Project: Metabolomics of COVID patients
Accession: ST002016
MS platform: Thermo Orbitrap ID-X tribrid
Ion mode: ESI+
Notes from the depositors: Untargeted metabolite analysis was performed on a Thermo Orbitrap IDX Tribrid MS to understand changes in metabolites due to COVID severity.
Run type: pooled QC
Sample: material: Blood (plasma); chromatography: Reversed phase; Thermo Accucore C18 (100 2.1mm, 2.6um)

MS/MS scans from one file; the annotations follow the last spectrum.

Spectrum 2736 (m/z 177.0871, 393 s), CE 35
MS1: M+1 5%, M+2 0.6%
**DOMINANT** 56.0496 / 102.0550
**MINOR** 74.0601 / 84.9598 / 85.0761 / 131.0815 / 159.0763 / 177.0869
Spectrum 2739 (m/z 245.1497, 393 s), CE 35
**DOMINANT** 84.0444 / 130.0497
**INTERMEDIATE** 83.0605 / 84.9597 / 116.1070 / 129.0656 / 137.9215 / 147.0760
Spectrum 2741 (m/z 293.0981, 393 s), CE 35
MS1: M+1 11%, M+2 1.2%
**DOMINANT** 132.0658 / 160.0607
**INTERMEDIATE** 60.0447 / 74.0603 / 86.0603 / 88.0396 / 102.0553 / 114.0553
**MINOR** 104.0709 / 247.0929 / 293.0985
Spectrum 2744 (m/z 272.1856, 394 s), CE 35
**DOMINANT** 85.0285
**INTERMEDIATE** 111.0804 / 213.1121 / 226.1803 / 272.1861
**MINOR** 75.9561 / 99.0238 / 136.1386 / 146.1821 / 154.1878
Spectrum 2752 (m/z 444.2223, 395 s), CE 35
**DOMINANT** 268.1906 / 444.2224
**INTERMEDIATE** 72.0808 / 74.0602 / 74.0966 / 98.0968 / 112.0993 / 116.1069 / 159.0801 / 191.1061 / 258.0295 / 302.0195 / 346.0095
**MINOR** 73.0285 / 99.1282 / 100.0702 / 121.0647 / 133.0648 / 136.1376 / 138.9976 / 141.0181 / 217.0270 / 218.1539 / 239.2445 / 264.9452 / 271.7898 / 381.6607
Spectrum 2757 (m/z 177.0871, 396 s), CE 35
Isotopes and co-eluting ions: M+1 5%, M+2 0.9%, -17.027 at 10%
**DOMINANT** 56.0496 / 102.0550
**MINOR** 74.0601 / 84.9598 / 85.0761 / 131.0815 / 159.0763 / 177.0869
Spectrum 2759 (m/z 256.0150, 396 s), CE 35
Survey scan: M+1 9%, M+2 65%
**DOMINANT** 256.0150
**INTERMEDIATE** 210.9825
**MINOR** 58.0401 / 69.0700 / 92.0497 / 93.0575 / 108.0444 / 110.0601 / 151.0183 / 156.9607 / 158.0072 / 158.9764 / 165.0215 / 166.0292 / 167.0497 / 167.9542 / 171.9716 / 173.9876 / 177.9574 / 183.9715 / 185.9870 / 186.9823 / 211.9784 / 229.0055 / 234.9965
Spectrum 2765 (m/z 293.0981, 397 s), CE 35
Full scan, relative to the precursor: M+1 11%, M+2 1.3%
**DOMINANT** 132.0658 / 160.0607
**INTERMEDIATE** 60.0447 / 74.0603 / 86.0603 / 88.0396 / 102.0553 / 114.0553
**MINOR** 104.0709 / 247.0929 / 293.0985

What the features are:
2736 (177.0871): Likely formula C6H12N2O4 ([M+H]+, ion C6H13N2O4+). Class: Carboxylic acids and derivatives.
Assigned peaks: 56.0496 C3H6N+; 102.0550 C4H8NO2+; 131.0815 C5H11N2O2+; 177.0869 precursor
Chance of each structure for C6H12N2O4 [M+H]+: Ethylenediaminediacetic acid, O=C(O)CNCCNCC(=O)O 41%; 2-amino-3-(carboxymethylamino)butanoic acid, CC(NCC(=O)O)C(N)C(=O)O 5%; 2-amino-4-(carboxymethylamino)butanoic acid, NC(CCNCC(=O)O)C(=O)O (in silico) 3%; none of these 51%
2739 (245.1497): C11H20N2O4, [M+H]+, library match (level 2). SMILES C(CCCC)C(=O)NC(CCC(N)=O)C(=O)O.
Assigned peaks: 83.0605 C4H7N2+; 84.0444 C4H6NO+; 116.1070 C6H14NO+; 129.0656 C5H9N2O2+; 130.0497 C5H8NO3+; 147.0760 C5H11N2O3+
2741 (293.0981): C10H16N2O8, seen as [M+H]+. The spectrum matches EDTA, O=C(O)CN(CCN(CC(=O)O)CC(=O)O)CC(=O)O (MSI level 2).
Assigned peaks: 60.0447 C2H6NO+; 74.0603 C3H8NO+; 86.0603 C4H8NO+; 88.0396 C3H6NO2+; 102.0553 C4H8NO2+; 104.0709 C4H10NO2+; 114.0553 C5H8NO2+; 132.0658 C5H10NO3+; 160.0607 C6H10NO4+; 247.0929 C9H15N2O6+; 293.0985 precursor
2744 (272.1856): Composition C14H26NO4+; not identified further.
Assigned peaks: 85.0285 C4H5O2+; 111.0804 C7H11O+; 213.1121 C11H17O4+; 226.1803 C13H24NO2+; 272.1861 precursor
2752 (444.2223): Likely formula C21H33NO9 ([M+H]+, ion C21H34NO9+).
Assigned peaks: 72.0808 C4H10N+; 74.0602 C3H8NO+; 74.0966 C4H12N+; 98.0968 C6H12N+; 116.1069 C6H14NO+; 133.0648 C9H9O+; 141.0181 C6H5O4+; 159.0801 C11H11O+; 191.1061 C12H15O2+; 268.1906 C15H26NO3+; 444.2224 precursor
Chance of each structure for C21H33NO9 [M+H]+: COCCc1ccc(OCC(CNC(C)C)OC2OC(C(=O)O)C(O)C(O)C2O)cc1 (in silico) 22%; none of these 78%
2757 (177.0871): Likely formula C6H12N2O4 ([M+H]+, ion C6H13N2O4+).
Assigned peaks: 56.0496 C3H6N+; 102.0550 C4H8NO2+; 177.0869 precursor
Chance of each structure for C6H12N2O4 [M+H]+: Ethylenediaminediacetic acid, O=C(O)CNCCNCC(=O)O 41%; 2-amino-3-(carboxymethylamino)butanoic acid, CC(NCC(=O)O)C(N)C(=O)O 5%; 2-amino-4-(carboxymethylamino)butanoic acid, NC(CCNCC(=O)O)C(=O)O (in silico) 3%; none of these 51%
2759 (256.0150): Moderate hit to lamotrigine, Nc1nnc(-c2cccc(Cl)c2Cl)c(N)n1; C9H7Cl2N5 as [M+H]+. The formula is firmer than the structure.
Assigned peaks: 165.0215 C8H6ClN2+; 166.0292 C8H7ClN2+•; 171.9716 C7H4Cl2N+; 173.9876 C7H6Cl2N+; 186.9823 C7H5Cl2N2+; 211.9784 C8H4Cl2N3+; 256.0150 precursor
2765 (293.0981): C10H16N2O8, seen as [M+H]+. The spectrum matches EDTA, O=C(O)CN(CCN(CC(=O)O)CC(=O)O)CC(=O)O (MSI level 2).
Assigned peaks: 60.0447 C2H6NO+; 74.0603 C3H8NO+; 86.0603 C4H8NO+; 88.0396 C3H6NO2+; 102.0553 C4H8NO2+; 104.0709 C4H10NO2+; 114.0553 C5H8NO2+; 132.0658 C5H10NO3+; 160.0607 C6H10NO4+; 247.0929 C9H15N2O6+; 293.0985 precursor
